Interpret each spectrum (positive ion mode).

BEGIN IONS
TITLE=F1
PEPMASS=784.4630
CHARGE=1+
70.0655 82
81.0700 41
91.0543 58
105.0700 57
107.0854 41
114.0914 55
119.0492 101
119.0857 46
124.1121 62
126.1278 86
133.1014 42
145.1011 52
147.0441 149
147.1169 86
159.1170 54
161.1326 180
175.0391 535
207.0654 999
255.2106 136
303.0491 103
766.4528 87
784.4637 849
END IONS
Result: Composition C44H66NO11+; not identified further. Retention 524 s.
Peak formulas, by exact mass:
70.0655 C4H8N+
81.0700 C6H9+
91.0543 C7H7+
105.0700 C8H9+
107.0854 C8H11+
114.0914 C6H12NO+
119.0492 C8H7O+
119.0857 C9H11+
124.1121 C8H14N+
126.1278 C8H16N+
133.1014 C10H13+
145.1011 C11H13+
147.0441 C9H7O2+
147.1169 C11H15+
159.1170 C12H15+
161.1326 C12H17+
175.0391 C10H7O3+
207.0654 C11H11O4+
255.2106 C19H27+
303.0491 C15H11O7+
766.4528 C44H64NO10+ (loss of H2O)
784.4637 precursor

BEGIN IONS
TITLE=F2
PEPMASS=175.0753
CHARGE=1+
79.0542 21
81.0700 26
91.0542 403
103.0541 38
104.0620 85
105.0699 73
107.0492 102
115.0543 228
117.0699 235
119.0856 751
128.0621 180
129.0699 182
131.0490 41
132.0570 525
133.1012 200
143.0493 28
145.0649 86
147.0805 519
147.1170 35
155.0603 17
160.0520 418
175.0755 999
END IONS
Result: Composition C11H11O2+; not identified further. Retention 525 s.
Peak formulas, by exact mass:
91.0542 C7H7+ (loss of C4H4O2)
103.0541 C8H7+ (loss of C3H4O2)
104.0620 C8H8+•
105.0699 C8H9+ (loss of C3H2O2)
107.0492 C7H7O+ (loss of C4H4O)
115.0543 C9H7+ (loss of C2H4O2)
117.0699 C9H9+ (loss of C2H2O2)
119.0856 C9H11+ (loss of C2O2)
128.0621 C10H8+•
129.0699 C10H9+ (loss of CH2O2)
131.0490 C9H7O+ (loss of C2H4O)
132.0570 C9H8O+•
145.0649 C10H9O+ (loss of CH2O)
147.0805 C10H11O+ (loss of CO)
160.0520 C10H8O2+•
175.0755 precursor

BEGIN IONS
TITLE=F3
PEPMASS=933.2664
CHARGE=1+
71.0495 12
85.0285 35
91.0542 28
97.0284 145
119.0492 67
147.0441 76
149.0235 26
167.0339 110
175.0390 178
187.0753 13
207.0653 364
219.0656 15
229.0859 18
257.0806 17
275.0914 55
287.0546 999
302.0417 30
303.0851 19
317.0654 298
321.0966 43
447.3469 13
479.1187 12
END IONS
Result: Composition C43H49O23+; not identified further. Likely class: Flavonoids. Retention 528 s.
Peak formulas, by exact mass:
97.0284 C5H5O2+
119.0492 C8H7O+
147.0441 C9H7O2+
167.0339 C8H7O4+
175.0390 C10H7O3+
207.0653 C11H11O4+
275.0914 C15H15O5+
287.0546 C15H11O6+
317.0654 C16H13O7+
321.0966 C16H17O7+

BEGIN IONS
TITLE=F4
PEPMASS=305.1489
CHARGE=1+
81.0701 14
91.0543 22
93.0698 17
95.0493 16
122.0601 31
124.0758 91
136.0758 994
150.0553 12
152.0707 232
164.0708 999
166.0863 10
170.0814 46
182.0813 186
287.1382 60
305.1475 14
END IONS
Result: Composition C16H21N2O4+; not identified further. Likely class: Pyridines and derivatives. Retention 529 s.
Peak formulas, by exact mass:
124.0758 C7H10NO+
136.0758 C8H10NO+
152.0707 C8H10NO2+
164.0708 C9H10NO2+
170.0814 C8H12NO3+
182.0813 C9H12NO3+
287.1382 C16H19N2O3+ (loss of H2O)
305.1475 precursor

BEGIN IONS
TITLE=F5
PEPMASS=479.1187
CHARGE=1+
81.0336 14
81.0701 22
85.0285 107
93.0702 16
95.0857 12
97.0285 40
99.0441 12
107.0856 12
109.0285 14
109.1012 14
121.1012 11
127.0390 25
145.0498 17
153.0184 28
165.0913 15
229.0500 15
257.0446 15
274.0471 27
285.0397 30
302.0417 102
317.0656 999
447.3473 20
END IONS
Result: Level 2: Isorhamnetin-3-O-glucoside | C22H22O12 | [M+H]+ | COc1cc(-c2oc3cc(O)cc(O)c3c(=O)c2OC2OC(CO)C(O)C(O)C2O)ccc1O Regioisomers cannot be ruled out by MS2. Compound class: Flavonoids. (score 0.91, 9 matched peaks). Retention 533 s.
Peak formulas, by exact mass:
85.0285 C4H5O2+
97.0285 C5H5O2+
153.0184 C7H5O4+
229.0500 C13H9O4+
257.0446 C14H9O5+
285.0397 C15H9O6+
302.0417 C15H10O7+•
317.0656 C16H13O7+

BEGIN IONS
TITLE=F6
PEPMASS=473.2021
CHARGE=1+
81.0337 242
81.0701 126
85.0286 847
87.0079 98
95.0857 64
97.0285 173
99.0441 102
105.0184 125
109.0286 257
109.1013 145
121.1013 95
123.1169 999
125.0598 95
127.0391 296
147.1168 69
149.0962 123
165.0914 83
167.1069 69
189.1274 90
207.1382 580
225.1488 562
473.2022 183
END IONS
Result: Likely formula C22H32O11 ([M+H]+, ion C22H33O11+). Retention 535 s.
Peak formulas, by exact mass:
81.0337 C5H5O+
81.0701 C6H9+
85.0286 C4H5O2+
87.0079 C3H3O3+
95.0857 C7H11+
97.0285 C5H5O2+
99.0441 C5H7O2+
105.0184 C3H5O4+
109.0286 C6H5O2+
109.1013 C8H13+
121.1013 C9H13+
123.1169 C9H15+
125.0598 C7H9O2+
127.0391 C6H7O3+
147.1168 C11H15+
149.0962 C10H13O+
165.0914 C10H13O2+
167.1069 C10H15O2+
189.1274 C13H17O+
207.1382 C13H19O2+
225.1488 C13H21O3+
473.2022 precursor

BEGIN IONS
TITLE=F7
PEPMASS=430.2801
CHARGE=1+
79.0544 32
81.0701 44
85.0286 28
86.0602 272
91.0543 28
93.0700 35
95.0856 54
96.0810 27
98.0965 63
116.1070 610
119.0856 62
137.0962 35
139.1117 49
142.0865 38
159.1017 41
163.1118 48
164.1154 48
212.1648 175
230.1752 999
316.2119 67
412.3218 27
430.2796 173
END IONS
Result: Composition C22H40NO7+; not identified further. Retention 535 s.
Peak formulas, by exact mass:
81.0701 C6H9+
86.0602 C4H8NO+
95.0856 C7H11+
98.0965 C6H12N+
116.1070 C6H14NO+
119.0856 C9H11+
139.1117 C9H15O+
159.1017 C8H15O3+
163.1118 C11H15O+
212.1648 C12H22NO2+
230.1752 C12H24NO3+
316.2119 C16H30NO5+
430.2796 precursor

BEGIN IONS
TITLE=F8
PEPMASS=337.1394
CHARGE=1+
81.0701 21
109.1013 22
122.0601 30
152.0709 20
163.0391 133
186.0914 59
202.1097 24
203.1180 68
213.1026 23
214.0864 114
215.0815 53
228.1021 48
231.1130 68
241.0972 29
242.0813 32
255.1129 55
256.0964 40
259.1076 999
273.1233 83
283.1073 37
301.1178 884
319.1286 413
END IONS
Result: Composition C16H21N2O6+; not identified further. Retention 535 s.
Peak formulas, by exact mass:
163.0391 C9H7O3+
186.0914 C12H12NO+
203.1180 C12H15N2O+
214.0864 C13H12NO2+
215.0815 C12H11N2O2+
228.1021 C14H14NO2+
231.1130 C13H15N2O2+
255.1129 C15H15N2O2+ (loss of CH6O4)
259.1076 C14H15N2O3+ (loss of C2H6O3)
273.1233 C15H17N2O3+ (loss of CH2O2 + H2O)
301.1178 C16H17N2O4+ (loss of 2 H2O)
319.1286 C16H19N2O5+ (loss of H2O)

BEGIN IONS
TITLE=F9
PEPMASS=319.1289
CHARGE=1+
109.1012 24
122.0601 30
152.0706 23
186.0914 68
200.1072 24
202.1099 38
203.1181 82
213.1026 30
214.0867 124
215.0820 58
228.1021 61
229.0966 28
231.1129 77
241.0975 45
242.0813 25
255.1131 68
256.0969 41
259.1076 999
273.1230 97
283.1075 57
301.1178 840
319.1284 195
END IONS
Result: Composition C16H19N2O5+; not identified further. Retention 536 s.
Peak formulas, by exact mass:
186.0914 C12H12NO+
203.1181 C12H15N2O+
214.0867 C13H12NO2+
215.0820 C12H11N2O2+
228.1021 C14H14NO2+ (loss of C2H5NO3)
231.1129 C13H15N2O2+ (loss of C3H4O3)
241.0975 C14H13N2O2+ (loss of C2H6O3)
255.1131 C15H15N2O2+ (loss of CH2O2 + H2O)
256.0969 C15H14NO3+ (loss of CH5NO2)
259.1076 C14H15N2O3+ (loss of C2H4O2)
273.1230 C15H17N2O3+ (loss of CH2O2)
283.1075 C16H15N2O3+ (loss of 2 H2O)
301.1178 C16H17N2O4+ (loss of H2O)
319.1284 precursor

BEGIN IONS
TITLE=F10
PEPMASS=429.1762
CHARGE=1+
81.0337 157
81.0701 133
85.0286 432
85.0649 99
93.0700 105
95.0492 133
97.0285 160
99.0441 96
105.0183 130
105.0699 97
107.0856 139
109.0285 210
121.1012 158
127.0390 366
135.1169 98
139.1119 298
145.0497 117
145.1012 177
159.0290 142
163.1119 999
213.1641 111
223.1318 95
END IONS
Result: Likely formula C20H28O10 ([M+H]+, ion C20H29O10+). Retention 536 s.
Peak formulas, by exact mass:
81.0337 C5H5O+
81.0701 C6H9+
85.0286 C4H5O2+
85.0649 C5H9O+
93.0700 C7H9+
95.0492 C6H7O+
97.0285 C5H5O2+
99.0441 C5H7O2+
105.0183 C3H5O4+
105.0699 C8H9+
107.0856 C8H11+
109.0285 C6H5O2+
121.1012 C9H13+
127.0390 C6H7O3+
135.1169 C10H15+
139.1119 C9H15O+
145.0497 C6H9O4+
145.1012 C11H13+
159.0290 C6H7O5+
163.1119 C11H15O+
213.1641 C16H21+

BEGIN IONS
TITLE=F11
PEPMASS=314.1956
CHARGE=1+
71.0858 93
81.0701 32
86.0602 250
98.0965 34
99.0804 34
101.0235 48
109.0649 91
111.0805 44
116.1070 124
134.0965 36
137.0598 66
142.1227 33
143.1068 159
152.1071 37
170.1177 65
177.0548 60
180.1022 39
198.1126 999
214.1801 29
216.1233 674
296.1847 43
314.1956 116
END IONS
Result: Composition C16H28NO5+; not identified further. Retention 537 s.
Peak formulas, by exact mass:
71.0858 C5H11+
86.0602 C4H8NO+
101.0235 C4H5O3+
109.0649 C7H9O+
111.0805 C7H11O+
116.1070 C6H14NO+
137.0598 C8H9O2+
143.1068 C8H15O2+
170.1177 C9H16NO2+
198.1126 C10H16NO3+
216.1233 C10H18NO4+ (loss of C6H10O)
296.1847 C16H26NO4+ (loss of H2O)
314.1956 precursor

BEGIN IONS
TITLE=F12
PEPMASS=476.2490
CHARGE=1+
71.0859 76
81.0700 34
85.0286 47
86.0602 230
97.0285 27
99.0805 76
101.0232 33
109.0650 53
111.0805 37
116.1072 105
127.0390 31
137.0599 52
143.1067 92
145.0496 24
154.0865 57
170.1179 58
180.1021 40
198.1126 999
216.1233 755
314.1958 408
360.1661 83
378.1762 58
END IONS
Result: Best ion formula, uncertain: C22H38NO10+. Retention 538 s.
Peak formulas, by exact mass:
71.0859 C5H11+
85.0286 C4H5O2+
86.0602 C4H8NO+
99.0805 C6H11O+
109.0650 C7H9O+
116.1072 C6H14NO+
137.0599 C8H9O2+
143.1067 C8H15O2+
154.0865 C8H12NO2+
170.1179 C9H16NO2+
180.1021 C10H14NO2+
198.1126 C10H16NO3+
216.1233 C10H18NO4+
314.1958 C16H28NO5+
360.1661 C16H26NO8+
378.1762 C16H28NO9+ (loss of C6H10O)

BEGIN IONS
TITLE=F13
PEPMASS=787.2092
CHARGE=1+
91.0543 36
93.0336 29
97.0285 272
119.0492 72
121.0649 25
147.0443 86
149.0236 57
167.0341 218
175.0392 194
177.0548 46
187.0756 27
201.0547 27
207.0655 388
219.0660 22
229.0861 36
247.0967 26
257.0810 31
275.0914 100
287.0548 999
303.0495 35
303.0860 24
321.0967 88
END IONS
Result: Composition C37H39O19+; not identified further. Likely class: Flavonoids. Retention 539 s.
Peak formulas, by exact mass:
97.0285 C5H5O2+
119.0492 C8H7O+
147.0443 C9H7O2+
149.0236 C8H5O3+
167.0341 C8H7O4+
175.0392 C10H7O3+
177.0548 C10H9O3+
207.0655 C11H11O4+
275.0914 C15H15O5+
287.0548 C15H11O6+
321.0967 C16H17O7+

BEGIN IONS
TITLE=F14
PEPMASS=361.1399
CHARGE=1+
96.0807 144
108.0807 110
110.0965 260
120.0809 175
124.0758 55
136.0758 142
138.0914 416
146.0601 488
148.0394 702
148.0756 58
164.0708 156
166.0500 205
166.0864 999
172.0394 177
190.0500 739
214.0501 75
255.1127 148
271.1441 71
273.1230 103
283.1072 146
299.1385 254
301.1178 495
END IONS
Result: Likely formula C18H20N2O6 ([M+H]+, ion C18H21N2O6+). Retention 539 s.
Peak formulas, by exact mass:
96.0807 C6H10N+
108.0807 C7H10N+
110.0965 C7H12N+
120.0809 C8H10N+
124.0758 C7H10NO+
136.0758 C8H10NO+
138.0914 C8H12NO+
146.0601 C9H8NO+
148.0394 C8H6NO2+
148.0756 C9H10NO+
164.0708 C9H10NO2+
166.0500 C8H8NO3+
166.0864 C9H12NO2+
172.0394 C10H6NO2+
190.0500 C10H8NO3+
214.0501 C12H8NO3+
255.1127 C15H15N2O2+
271.1441 C16H19N2O2+ (loss of C2H2O4)
273.1230 C15H17N2O3+ (loss of C3H4O3)
283.1072 C16H15N2O3+ (loss of C2H6O3)
299.1385 C17H19N2O3+ (loss of CH2O3)
301.1178 C16H17N2O4+ (loss of C2H4O2)

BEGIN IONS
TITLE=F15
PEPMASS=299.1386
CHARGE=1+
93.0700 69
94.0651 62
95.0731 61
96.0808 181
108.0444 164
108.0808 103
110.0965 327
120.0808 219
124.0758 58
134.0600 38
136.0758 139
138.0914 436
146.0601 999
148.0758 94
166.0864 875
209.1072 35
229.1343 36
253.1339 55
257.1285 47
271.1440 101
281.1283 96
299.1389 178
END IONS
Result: Composition C17H19N2O3+; not identified further. May be an in-source fragment of F14. Retention 539 s.
Peak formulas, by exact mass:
93.0700 C7H9+
94.0651 C6H8N+
96.0808 C6H10N+
108.0444 C6H6NO+
108.0808 C7H10N+
110.0965 C7H12N+
120.0808 C8H10N+
124.0758 C7H10NO+
136.0758 C8H10NO+
138.0914 C8H12NO+
146.0601 C9H8NO+
148.0758 C9H10NO+
166.0864 C9H12NO2+
253.1339 C16H17N2O+ (loss of CH2O2)
257.1285 C15H17N2O2+ (loss of C2H2O)
271.1440 C16H19N2O2+ (loss of CO)
281.1283 C17H17N2O2+ (loss of H2O)
299.1389 precursor

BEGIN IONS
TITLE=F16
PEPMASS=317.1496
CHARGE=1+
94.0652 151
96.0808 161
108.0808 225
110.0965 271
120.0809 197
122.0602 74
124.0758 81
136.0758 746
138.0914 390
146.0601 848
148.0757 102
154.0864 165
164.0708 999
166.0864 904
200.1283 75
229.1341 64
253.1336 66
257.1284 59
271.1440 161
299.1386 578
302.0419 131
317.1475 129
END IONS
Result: Likely formula C17H20N2O4 ([M+H]+, ion C17H21N2O4+). Retention 540 s.
Peak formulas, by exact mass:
94.0652 C6H8N+
96.0808 C6H10N+
108.0808 C7H10N+
110.0965 C7H12N+
120.0809 C8H10N+
122.0602 C7H8NO+
124.0758 C7H10NO+
136.0758 C8H10NO+
138.0914 C8H12NO+
146.0601 C9H8NO+
148.0757 C9H10NO+
154.0864 C8H12NO2+
164.0708 C9H10NO2+
166.0864 C9H12NO2+
229.1341 C14H17N2O+ (loss of C3H4O3)
253.1336 C16H17N2O+ (loss of CH2O2 + H2O)
257.1284 C15H17N2O2+ (loss of C2H4O2)
271.1440 C16H19N2O2+ (loss of CH2O2)
299.1386 C17H19N2O3+ (loss of H2O)
317.1475 precursor

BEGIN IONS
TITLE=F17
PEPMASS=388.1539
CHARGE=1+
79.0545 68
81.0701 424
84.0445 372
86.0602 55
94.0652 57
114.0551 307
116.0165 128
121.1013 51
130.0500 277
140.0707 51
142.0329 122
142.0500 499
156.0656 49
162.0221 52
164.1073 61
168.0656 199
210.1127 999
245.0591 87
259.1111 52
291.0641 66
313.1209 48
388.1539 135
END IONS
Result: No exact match. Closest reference: a known compound, CCC=CCCCNC(CCC(=O)NC(CS)C(=O)NCC(=O)O)C(=O)O ([M+H]+ 404.1850), shifted by -16.0313 (-CH4). Formula C16H25N3O6S, [M+H]+. Treat the relationship as a lead only. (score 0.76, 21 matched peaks). Retention 541 s.
Peak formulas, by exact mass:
81.0701 C6H9+
84.0445 C4H6NO+
114.0551 C5H8NO2+
116.0165 C4H6NOS+
130.0500 C5H8NO3+
142.0329 C6H8NOS+
142.0500 C6H8NO3+
162.0221 C5H8NO3S+
164.1073 C10H14NO+
210.1127 C11H16NO3+
245.0591 C9H13N2O4S+
291.0641 C10H15N2O6S+ (loss of C6H11N)
313.1209 C14H21N2O4S+ (loss of C2H5NO2)
388.1539 precursor

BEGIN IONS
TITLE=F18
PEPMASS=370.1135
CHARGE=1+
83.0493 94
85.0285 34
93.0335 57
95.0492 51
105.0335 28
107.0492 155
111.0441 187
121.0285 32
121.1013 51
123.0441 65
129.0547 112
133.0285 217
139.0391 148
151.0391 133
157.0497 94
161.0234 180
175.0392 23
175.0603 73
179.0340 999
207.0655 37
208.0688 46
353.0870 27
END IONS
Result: Likely formula C16H16O9 ([M+NH4]+, ion C16H20NO9+). Retention 541 s.
Peak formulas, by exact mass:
83.0493 C5H7O+
93.0335 C6H5O+
95.0492 C6H7O+
107.0492 C7H7O+
111.0441 C6H7O2+
121.1013 C9H13+
123.0441 C7H7O2+
129.0547 C6H9O3+
133.0285 C8H5O2+
139.0391 C7H7O3+
151.0391 C8H7O3+
157.0497 C7H9O4+
161.0234 C9H5O3+
175.0603 C7H11O5+
179.0340 C9H7O4+
Chance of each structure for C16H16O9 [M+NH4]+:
0.18 Chlorogenoquinone (Not validated), O=C(C=CC1=CC(=O)C(=O)C=C1)OC1CC(O)(C(=O)O)CC(O)C1O
0.82 none of these

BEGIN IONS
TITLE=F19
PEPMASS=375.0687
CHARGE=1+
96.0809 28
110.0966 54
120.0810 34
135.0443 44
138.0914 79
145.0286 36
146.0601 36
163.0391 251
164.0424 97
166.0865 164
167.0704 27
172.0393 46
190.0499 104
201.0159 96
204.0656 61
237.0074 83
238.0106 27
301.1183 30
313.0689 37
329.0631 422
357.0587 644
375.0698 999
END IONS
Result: Likely formula C16H16O9 ([M+Na]+, ion C16H16NaO9+). Retention 542 s.
Peak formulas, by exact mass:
135.0443 C8H7O2+
145.0286 C9H5O2+
163.0391 C9H7O3+
167.0704 C9H11O3+
201.0159 C9H6NaO4+
313.0689 C15H14NaO6+ (loss of CH2O3)
329.0631 C15H14NaO7+ (loss of CH2O2)
357.0587 C16H14NaO8+ (loss of H2O)
375.0698 precursor
Chance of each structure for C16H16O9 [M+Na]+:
0.13 Chlorogenoquinone (Not validated), O=C(C=CC1=CC(=O)C(=O)C=C1)OC1CC(O)(C(=O)O)CC(O)C1O
0.87 none of these

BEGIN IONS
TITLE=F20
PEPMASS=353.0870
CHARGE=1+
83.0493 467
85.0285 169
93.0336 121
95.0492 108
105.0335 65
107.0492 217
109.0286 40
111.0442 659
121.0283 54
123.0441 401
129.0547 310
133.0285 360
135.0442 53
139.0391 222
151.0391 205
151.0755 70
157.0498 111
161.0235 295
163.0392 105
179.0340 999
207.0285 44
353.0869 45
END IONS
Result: Likely formula C16H16O9 ([M+H]+, ion C16H17O9+). Retention 542 s.
Peak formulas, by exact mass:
83.0493 C5H7O+
85.0285 C4H5O2+
93.0336 C6H5O+
95.0492 C6H7O+
105.0335 C7H5O+
107.0492 C7H7O+
111.0442 C6H7O2+
121.0283 C7H5O2+
123.0441 C7H7O2+
129.0547 C6H9O3+
133.0285 C8H5O2+
135.0442 C8H7O2+
139.0391 C7H7O3+
151.0391 C8H7O3+
151.0755 C9H11O2+
157.0498 C7H9O4+
161.0235 C9H5O3+
163.0392 C9H7O3+
179.0340 C9H7O4+
207.0285 C10H7O5+
353.0869 precursor
Chance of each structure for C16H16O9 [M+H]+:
0.29 Chlorogenoquinone (Not validated), O=C(C=CC1=CC(=O)C(=O)C=C1)OC1CC(O)(C(=O)O)CC(O)C1O
0.71 none of these

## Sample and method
Source: Solanum lycopersicum
Acquired on: Q Exactive
Study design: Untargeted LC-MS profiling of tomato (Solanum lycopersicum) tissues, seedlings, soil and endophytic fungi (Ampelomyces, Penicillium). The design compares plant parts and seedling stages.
Extract: methanol-water (1:1)
Method: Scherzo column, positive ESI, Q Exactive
Material: Seedling
Time: 2 days post planting
Title: Tomato Endophyte Positive Mode
